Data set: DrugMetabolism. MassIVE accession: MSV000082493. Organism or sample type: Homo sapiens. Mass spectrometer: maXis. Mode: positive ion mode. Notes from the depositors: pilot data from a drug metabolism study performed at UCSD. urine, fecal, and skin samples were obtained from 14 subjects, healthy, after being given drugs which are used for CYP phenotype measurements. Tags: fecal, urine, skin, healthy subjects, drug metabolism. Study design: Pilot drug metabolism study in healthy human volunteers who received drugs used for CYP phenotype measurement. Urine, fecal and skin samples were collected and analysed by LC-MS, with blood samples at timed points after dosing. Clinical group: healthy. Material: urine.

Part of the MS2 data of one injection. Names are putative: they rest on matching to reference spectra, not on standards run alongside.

Scan(title="F1", parentMz=322.0774, precursorCharge="1+", rtSeconds=21, mz_array=[102.0529, 130.0477, 138.0122, 145.0473, 148.0610, 156.0215, 174.0415, 194.0422, 212.0520, 213.0581, 222.0374, 223.0245, 240.0512, 241.0521, 258.0591, 259.0705, 268.0449, 276.0700, 277.0788, 286.0547, 304.0677, 322.0771], intensity_array=[225, 292, 114, 596, 100, 114, 126, 500, 711, 194, 327, 91, 313, 117, 999, 110, 145, 763, 155, 320, 316, 129], ion=["C4H8NO2+", "C5H8NO3+", "", "C6H9O4+", "C5H10NO4+", "", "", "C9H8NO4+", "", "", "C10H8NO5+", "C10H7O6+ (CH9NO4 lost)", "C10H10NO6+ (CH6O4 lost)", "", "C10H12NO7+ (CH2O2 + H2O lost)", "", "C11H10NO7+ (3 H2O lost)", "C10H14NO8+ (CH2O2 lost)", "", "C11H12NO8+ (2 H2O lost)", "C11H14NO9+ (H2O lost)", "C11H16NO10+ precursor"])
Result: Likely formula C11H15NO10 ([M+H]+, ion C11H16NO10+). (p = 0.90).
Possible structures for C11H15NO10 [M+H]+ (probability): O=C(O)CCC(NC(=O)CC(O)(CC(=O)O)C(=O)O)C(=O)O: 0.14; O=C(O)CCC(NC(CC(C(=O)O)C(=O)O)C(=O)O)C(=O)O (in silico): 0.05; something else: 0.81

Scan(title="F2", parentMz=242.0460, precursorCharge="1+", rtSeconds=32, mz_array=[142.9583, 152.0288, 153.0157, 154.0385, 160.9792, 168.1020, 172.9540, 179.0504, 195.0661, 195.9639, 224.0921], intensity_array=[115, 999, 145, 90, 105, 80, 125, 105, 130, 105, 90], ion=["", "", "C5H6NaO4+ (C3H7NS lost)", "", "", "", "", "", "", "", ""])
Result: Likely formula C8H13NO4S ([M+Na]+, ion C8H13NNaO4S+). This ion alone may not settle the call. (p = 0.92)

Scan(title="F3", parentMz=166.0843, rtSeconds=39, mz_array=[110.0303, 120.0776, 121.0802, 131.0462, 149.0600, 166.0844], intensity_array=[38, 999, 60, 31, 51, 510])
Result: No annotation.

Scan(title="F4", parentMz=255.0980, precursorCharge="1+", rtSeconds=55, mz_array=[81.0261, 84.0386, 109.0244, 109.0835, 114.0626, 126.0509, 129.0606, 130.0476, 133.0378, 136.0559, 142.9383, 147.0725, 153.0502, 192.0129, 204.9704, 208.1313, 210.0720, 213.9361, 237.0867, 238.0686, 246.0289, 255.0965], intensity_array=[100, 289, 479, 86, 100, 441, 103, 999, 100, 76, 110, 220, 117, 86, 86, 86, 127, 107, 83, 158, 86, 200], ion=["", "", "", "", "", "", "", "C5H8NO3+", "C7H5N2O+", "", "", "", "C3H9N2O5+", "", "", "", "", "", "C11H13N2O4+ (H2O lost)", "C11H12NO5+ (NH3 lost)", "", "C11H15N2O5+ precursor"])
Result: Ion formula C11H15N2O5+; adduct and structure open. (p = 0.94)

Scan(title="F5", parentMz=232.1540, precursorCharge="1+", rtSeconds=57, mz_array=[85.0234, 87.0271, 144.0980, 173.0790, 174.0802, 232.1538], intensity_array=[160, 7, 17, 196, 8, 999], ion=["", "", "", "C8H13O4+ (C3H9N lost)", "", "C11H22NO4+ precursor"])
Result: Ion formula C11H22NO4+; adduct and structure open. (p = 1.00)

Scan(title="F6", parentMz=384.1156, precursorCharge="1+", rtSeconds=71, mz_array=[162.0794, 188.0555, 192.0477, 206.0658, 207.0705, 234.0586, 235.0691, 252.0383, 252.0719, 253.0800, 384.1149], intensity_array=[37, 49, 42, 26, 30, 67, 24, 22, 999, 152, 460], ion=["", "", "", "", "", "", "", "", "C9H10N5O4+ from *n1cnc2c(NC(CC(=O)O)C(=O)O)ncnc21", "C11H13N2O5+", "C14H18N5O8+ precursor"])
Result: S-N6-succinyladenosine, C14H17N5O8, [M+H]+, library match (level 2). SMILES O=C(O)CC(Nc1ncnc2c1ncn2C1OC(CO)C(O)C1O)C(=O)O

Scan(title="F7", parentMz=244.1537, precursorCharge="1+", rtSeconds=118, mz_array=[83.0445, 84.0761, 85.0230, 160.9629, 167.0026, 172.9516, 181.0714, 185.0787, 186.0837, 188.9094, 201.0480, 221.9780, 232.9898, 240.9353, 244.1532], intensity_array=[82, 59, 623, 54, 52, 45, 32, 750, 57, 45, 55, 36, 52, 34, 999], ion=["", "", "", "", "", "", "", "C9H13O4+ (C3H9N lost)", "", "", "", "", "", "", "C12H22NO4+ precursor"])
Result: Ion formula C12H22NO4+; adduct and structure open. Class: Fatty Acyls. (p = 1.00)

Scan(title="F8", parentMz=779.2162, precursorCharge="1+", rtSeconds=134, mz_array=[113.9967, 166.0301, 166.0473, 184.0411, 185.0420, 190.0476, 207.0720, 208.0412, 209.0439, 329.1008, 373.0848, 374.0995, 390.1109, 391.1148, 392.1088, 779.2145], intensity_array=[305, 55, 55, 321, 36, 151, 22, 999, 105, 27, 142, 26, 419, 93, 33, 58], ion=["", "", "", "C8H10NO2S+", "", "", "", "C10H10NO2S+", "", "", "", "", "", "", "", "C36H39N6O10S2+ precursor"])
Result: Ion formula C36H39N6O10S2+; adduct and structure open. (p = 0.96).
Possible structures for C18H19N3O5S [2M+H]+ (probability): cefprozil, CC=CC1=C(C(=O)O)N2C(=O)C(NC(=O)C(N)c3ccc(O)cc3)C2SC1: 0.30; CCC1OC(=O)C2=C1CSC1C(NC(=O)C(N)c3ccc(O)cc3)C(=O)N21: 0.08; something else: 0.62

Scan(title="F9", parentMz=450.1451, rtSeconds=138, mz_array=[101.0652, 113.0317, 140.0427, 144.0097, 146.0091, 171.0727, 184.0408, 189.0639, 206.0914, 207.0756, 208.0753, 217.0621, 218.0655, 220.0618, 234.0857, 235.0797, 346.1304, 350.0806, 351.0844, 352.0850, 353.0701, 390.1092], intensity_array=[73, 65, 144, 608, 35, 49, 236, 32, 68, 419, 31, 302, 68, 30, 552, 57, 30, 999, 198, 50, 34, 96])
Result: No annotation.

Scan(title="F10", parentMz=378.1117, precursorCharge="1+", rtSeconds=148, mz_array=[119.0617, 149.0676, 150.0490, 152.0673, 154.0341, 154.1021, 168.0662, 179.0277, 181.0620, 182.0264, 182.0858, 183.0876, 184.0409, 184.0940, 188.0899, 200.0897, 212.0361, 213.0330, 215.0761, 230.0477, 231.0508, 232.0415], intensity_array=[43, 239, 154, 90, 48, 34, 107, 42, 34, 44, 37, 189, 42, 40, 38, 176, 378, 61, 45, 999, 138, 36], ion=["", "", "", "", "", "", "C8H10NO3+", "C8H7N2OS+", "", "", "", "", "", "C9H14NO3+", "", "C9H14NO4+", "C9H10NO3S+", "", "", "C9H12NO4S+", "", "C12H10NO2S+"])
Result: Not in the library, but it fragments like 5-hydroxyomeprazole (COc1ccc2[nH]c(S(=O)Cc3ncc(CO)c(OC)c3C)nc2c1) offset by +15.9949 = +O. That gives C17H19N3O5S ([M+H]+). Treat the relationship as a lead only.

Scan(title="F11", parentMz=249.0963, precursorCharge="1+", rtSeconds=154, mz_array=[111.0040, 115.0350, 138.9991, 140.0020, 157.0107, 157.0473, 158.0511, 175.0597, 185.0430, 186.0476, 203.0540, 203.0908], intensity_array=[26, 43, 342, 22, 237, 999, 71, 40, 676, 53, 141, 107], ion=["", "", "", "", "", "C7H9O4+ (C3H8O3 lost)", "", "", "C8H9O5+ (C2H8O2 lost)", "", "C8H11O6+ (C2H6O lost)", "C9H15O5+ (CH2O2 lost)"])
Result: Likely formula C10H16O7 ([M+H]+, ion C10H17O7+). (p = 0.98).
Possible structures for C10H16O7 [M+H]+ (probability): 5-ethoxy-3-ethoxycarbonyl-3-hydroxy-5-oxopentanoic acid, CCOC(=O)CC(O)(CC(=O)O)C(=O)OCC: 0.30; CCOC(=O)CC(O)(CC(=O)OCC)C(=O)O: 0.29; 2-ethoxy-2-(2-ethoxy-2-oxoethyl)butanedioic acid, CCOC(=O)CC(CC(=O)O)(OCC)C(=O)O: 0.05; something else: 0.36

Scan(title="F12", parentMz=288.2173, precursorCharge="1+", rtSeconds=179, mz_array=[85.0230, 99.1107, 107.0550, 109.1016, 125.1241, 127.1058, 144.1021, 145.1174, 153.0004, 153.0331, 160.0463, 210.0844, 229.1436, 229.9827, 230.1498, 231.1519, 233.1121, 235.1349, 249.8935, 265.1102, 272.0774, 288.2177], intensity_array=[125, 22, 8, 10, 9, 12, 13, 14, 8, 12, 9, 9, 239, 9, 27, 14, 13, 18, 11, 9, 11, 999], ion=["", "", "", "C8H13+", "", "", "C7H14NO2+", "", "", "", "", "", "C12H21O4+ (C3H9N lost)", "", "", "", "", "", "", "", "", "C15H30NO4+ precursor"])
Result: Ion formula C15H30NO4+; adduct and structure open. (p = 0.96)

Scan(title="F13", parentMz=354.1010, precursorCharge="1+", rtSeconds=184, mz_array=[86.0908, 123.0404, 189.0523, 190.0588, 269.0117, 273.1362, 274.1423, 275.1483, 314.1166, 354.1012], intensity_array=[26, 22, 126, 35, 17, 23, 689, 89, 14, 999], ion=["", "", "C11H9O3+", "", "", "", "C16H20NO3+ (SO3 lost)", "", "", "C16H20NO6S+ precursor"])
Result: Likely formula C16H19NO6S ([M+H]+, ion C16H20NO6S+). (p = 0.96).
Possible structures for C16H19NO6S [M+H]+ (probability): O=C(C=CC=Cc1ccc(OS(=O)(=O)O)c(O)c1)N1CCCCC1 (in silico): 0.08; O=C(C=CC=Cc1ccc(O)c(OS(=O)(=O)O)c1)N1CCCCC1 (in silico): 0.07; something else: 0.85

Scan(title="F14", parentMz=376.0829, precursorCharge="1+", rtSeconds=184, mz_array=[137.1311, 149.0568, 151.0912, 166.9030, 195.1245, 199.0776, 210.9913, 211.0423, 221.0439, 240.1903, 255.0178, 273.1120, 296.1259, 297.0994, 297.1292, 297.1751, 313.0525, 314.0962, 341.0963, 372.1040, 374.2552, 376.0828], intensity_array=[40, 181, 49, 39, 36, 36, 40, 49, 45, 40, 40, 43, 999, 46, 152, 38, 38, 51, 46, 42, 130, 85], ion=["", "C7H10NaO2+", "", "", "", "", "", "C10H11O3S+", "", "", "", "C16H17O4+", "C16H19NNaO3+ (SO3 lost)", "", "", "", "", "C15H17NNaO5+ (CH2OS lost)", "", "", "", "C16H19NNaO6S+ precursor"])
Result: Likely formula C16H19NO6S ([M+Na]+, ion C16H19NNaO6S+). This ion alone may not settle the call. (p = 0.91)

Scan(title="F15", parentMz=269.1378, precursorCharge="1+", rtSeconds=205, mz_array=[131.0301, 134.1002, 139.0348, 153.0540, 170.9961, 177.0462, 178.9964, 198.9784, 209.1162, 210.1210, 239.1300, 244.9175, 249.1813, 251.0048, 251.1255], intensity_array=[41, 44, 30, 83, 38, 49, 28, 29, 999, 142, 44, 49, 38, 36, 224], ion=["", "", "", "C8H9O3+", "", "", "", "", "C12H17O3+ (C2H4O2 lost)", "", "", "", "", "", "C14H19O4+ (H2O lost)"])
Result: Ion formula C14H21O5+; adduct and structure open. This ion alone may not settle the call. (p = 0.94)

Scan(title="F16", parentMz=291.2314, precursorCharge="1+", rtSeconds=206, mz_array=[111.0809, 133.0961, 140.1413, 147.1151, 151.1474, 161.1333, 162.1324, 169.0842, 201.0560, 210.0361, 215.1754, 216.1825, 220.9181, 227.1780, 232.9827, 250.9795, 255.2098, 256.2139, 263.0081, 273.2230, 281.0726, 291.2307], intensity_array=[83, 166, 83, 86, 83, 110, 99, 83, 72, 88, 108, 105, 83, 83, 72, 80, 999, 149, 77, 469, 86, 99], ion=["C7H11O+", "", "", "C11H15+", "C11H19+", "C12H17+", "", "", "", "", "", "", "", "C17H23+ (C2H8O2 lost)", "", "", "C19H27+ (2 H2O lost)", "", "", "C19H29O+ (H2O lost)", "", "C19H31O2+ precursor"])
Result: Ion formula C19H31O2+; adduct and structure open. (p = 0.99)

Scan(title="F17", parentMz=407.2809, precursorCharge="1+", rtSeconds=210, mz_array=[166.0845, 187.1533, 197.1335, 209.1282, 214.1681, 238.1756, 243.1366, 289.9349, 299.1122, 307.2370, 308.2485, 312.1021, 325.2514, 335.2320, 351.2414, 353.2455, 353.2828, 354.2526, 371.2616, 372.2651, 389.2660, 407.2782], intensity_array=[87, 79, 103, 119, 82, 82, 366, 87, 90, 142, 113, 82, 90, 229, 90, 999, 82, 280, 559, 95, 443, 200], ion=["", "", "C15H17+", "", "", "", "", "", "", "", "", "", "C23H33O+ (CH6O4 lost)", "C24H31O+ (H8O4 lost)", "", "C24H33O2+ (3 H2O lost)", "", "", "", "", "C24H37O4+ (H2O lost)", "C24H39O5+ precursor"])
Result: Ion formula C24H39O5+; adduct and structure open. Class: Steroids and steroid derivatives. (p = 0.98).
Possible structures for C24H38O5 [M+H]+ (probability): 3-alpha-7-beta-12-keto, CC(CCC(=O)O)C1CCC2C3C(O)CC4CC(O)CCC4(C)C3CC(=O)C12C: 0.04; 3alpha,12beta-Dihydroxy-11-oxo-5beta-cholan-24-oic Acid, CC(CCC(=O)O)C1CCC2C3CCC4CC(O)CCC4(C)C3C(=O)C(O)C12C: 0.03; 3alpha,9alpha-Dihydroxy-11-oxo-5beta-cholan-24-oic Acid, CC(CCC(=O)O)C1CCC2C3CCC4CC(O)CCC4(C)C3(O)C(=O)CC12C: 0.03; something else: 0.90
